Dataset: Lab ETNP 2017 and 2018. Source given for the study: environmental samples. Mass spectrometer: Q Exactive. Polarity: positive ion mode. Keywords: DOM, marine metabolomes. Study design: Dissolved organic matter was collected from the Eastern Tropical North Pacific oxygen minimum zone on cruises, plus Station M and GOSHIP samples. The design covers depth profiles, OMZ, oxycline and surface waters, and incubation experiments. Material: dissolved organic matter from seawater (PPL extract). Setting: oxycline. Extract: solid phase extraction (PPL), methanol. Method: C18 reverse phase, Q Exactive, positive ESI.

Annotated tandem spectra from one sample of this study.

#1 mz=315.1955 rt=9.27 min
m/z 109.1012 <6006>(C8H13+) 171.1168 <7320>(C13H15+) 177.0548 <4046>(C10H9O3+) 185.1323 <2275>(C14H17+) 241.1225 <1922>(C16H17O2+) 269.1541 <2024>(C18H21O2+) 269.1899 <3859>(C19H25O+) 297.1485 <2844> 297.1853 <3715>(C20H25O2+) 315.1956 <10000>(C20H27O3+ (precursor))
Interpretation: Composition C20H27O3+; not identified further. Confidence 1.00.

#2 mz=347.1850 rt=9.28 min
m/z 107.0856 <1194>(C8H11+) 119.0856 <1161>(C9H11+) 241.1589 <1161>(C17H21O+) 283.1690 <1343>(C19H23O2+) 287.1640 <1122>(C18H23O3+) 301.1803 <1906>(C19H25O3+) 311.1642 <1353>(C20H23O3+) 329.1745 <3555>(C20H25O4+) 329.2115 <1137> 347.1838 <10000>(C20H27O5+ (precursor))
Interpretation: Composition C20H27O5+; not identified further. Confidence 0.99.

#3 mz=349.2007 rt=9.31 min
m/z 107.0854 <2145>(C8H11+) 211.1479 <1711>(C16H19+) 219.1020 <1696>(C13H15O3+) 229.1227 <1997>(C15H17O2+) 257.1538 <3701>(C17H21O2+) 285.1855 <5430>(C19H25O2+) 303.1954 <10000>(C19H27O3+) 313.1793 <2622>(C20H25O3+) 331.1899 <4817>(C20H27O4+) 349.2006 <9204>(C20H29O5+ (precursor))
Interpretation: Composition C20H29O5+; not identified further. Confidence 1.00.

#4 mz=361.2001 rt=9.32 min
m/z 133.1013 <1009>(C10H13+) 161.0959 <851>(C11H13O+) 171.1168 <1218>(C13H15+) 283.1699 <1030>(C19H23O2+) 297.1858 <1356>(C20H25O2+) 315.1951 <1460>(C20H27O3+) 325.1780 <814> 329.1756 <1207>(C20H25O4+) 343.1905 <2405>(C21H27O4+) 361.1996 <10000>(C21H29O5+ (precursor))
Interpretation: Composition C21H29O5+; not identified further. Confidence 0.99.

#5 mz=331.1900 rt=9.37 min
m/z 98.9841 <3025> 149.0960 <1267>(C10H13O+) 171.1166 <1144>(C13H15+) 225.1640 <1177>(C17H21+) 243.1743 <1334>(C17H23O+) 267.1750 <1153>(C19H23O+) 271.1692 <2795>(C18H23O2+) 285.1844 <2463>(C19H25O2+) 313.1790 <3745>(C20H25O3+) 331.1891 <10000>(C20H27O4+ (precursor))
Interpretation: Composition C20H27O4+; not identified further. Confidence 1.00.

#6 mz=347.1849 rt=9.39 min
m/z 107.0857 <1107>(C8H11+) 119.0856 <1121>(C9H11+) 171.1172 <1027>(C13H15+) 283.1703 <2150>(C19H23O2+) 287.1639 <1196>(C18H23O3+) 301.1801 <2440>(C19H25O3+) 311.1638 <1383>(C20H23O3+) 315.1589 <1125>(C19H23O4+) 329.1741 <3083>(C20H25O4+) 347.1840 <10000>(C20H27O5+ (precursor))
Interpretation: Composition C20H27O5+; not identified further. Confidence 1.00.

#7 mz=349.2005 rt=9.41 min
m/z 107.0860 <2108>(C8H11+) 133.1016 <1699>(C10H13+) 159.1172 <1858>(C12H15+) 229.1237 <1832> 285.1842 <4558>(C19H25O2+) 289.1807 <1880>(C18H25O3+) 303.1963 <4092>(C19H27O3+) 313.1812 <2932> 331.1912 <4702>(C20H27O4+) 349.2002 <10000>(C20H29O5+ (precursor))
Interpretation: Composition C20H29O5+; not identified further. Confidence 1.00.

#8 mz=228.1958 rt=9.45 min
m/z 81.0701 <3767>(C6H9+) 83.0856 <3699>(C6H11+) 95.0855 <10000>(C7H11+) 97.1012 <2369>(C7H13+) 109.1012 <5835>(C8H13+) 119.0856 <1798>(C9H11+) 133.1012 <1990>(C10H13+) 175.1482 <6499>(C13H19+) 193.1588 <2930>(C13H21O+) 228.1969 <1476>(C13H26NO2+ (precursor))
Interpretation: Composition C13H26NO2+; not identified further. Confidence 1.00.

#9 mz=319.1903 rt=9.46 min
m/z 125.0597 <2347>(C7H9O2+) 147.1167 <974>(C11H15+) 149.1325 <1501>(C11H17+) 175.1119 <831>(C12H15O+) 227.1793 <1033>(C17H23+) 255.1743 <3220>(C18H23O+) 273.1849 <4551>(C18H25O2+) 283.1690 <847>(C19H23O2+) 301.1798 <3342>(C19H25O3+) 319.1900 <10000>(C19H27O4+ (precursor))
Interpretation: Composition C19H27O4+; not identified further. Confidence 1.00.

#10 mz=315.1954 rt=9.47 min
m/z 105.0335 <4048>(C7H5O+) 163.1116 <8374>(C11H15O+) 177.1273 <3911>(C12H17O+) 201.1268 <1251>(C14H17O+) 254.2477 <2844> 269.1540 <1312>(C18H21O2+) 269.1899 <3225>(C19H25O+) 297.1487 <1476> 297.1848 <2047>(C20H25O2+) 315.1957 <10000>(C20H27O3+ (precursor))
Interpretation: Composition C20H27O3+; not identified further. Confidence 1.00.

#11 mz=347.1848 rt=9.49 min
m/z 95.0854 <1085>(C7H11+) 119.0853 <1101>(C9H11+) 121.1013 <1110>(C9H13+) 159.1169 <1434>(C12H15+) 199.1116 <1041>(C14H15O+) 219.1380 <1271>(C14H19O2+) 301.1800 <2191>(C19H25O3+) 311.1639 <1326>(C20H23O3+) 329.1745 <2715>(C20H25O4+) 347.1837 <10000>(C20H27O5+ (precursor))
Interpretation: Composition C20H27O5+; not identified further. Confidence 0.99.

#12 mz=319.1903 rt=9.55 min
m/z 107.0855 <1411>(C8H11+) 119.0856 <1676>(C9H11+) 173.1324 <1504>(C13H17+) 191.1430 <3672>(C13H19O+) 255.1744 <1824>(C18H23O+) 273.1852 <4902>(C18H25O2+) 283.1701 <1423>(C19H23O2+) 301.1432 <1317> 301.1794 <4487>(C19H25O3+) 319.1889 <10000>(C19H27O4+ (precursor))
Interpretation: Composition C19H27O4+; not identified further. Confidence 1.00.
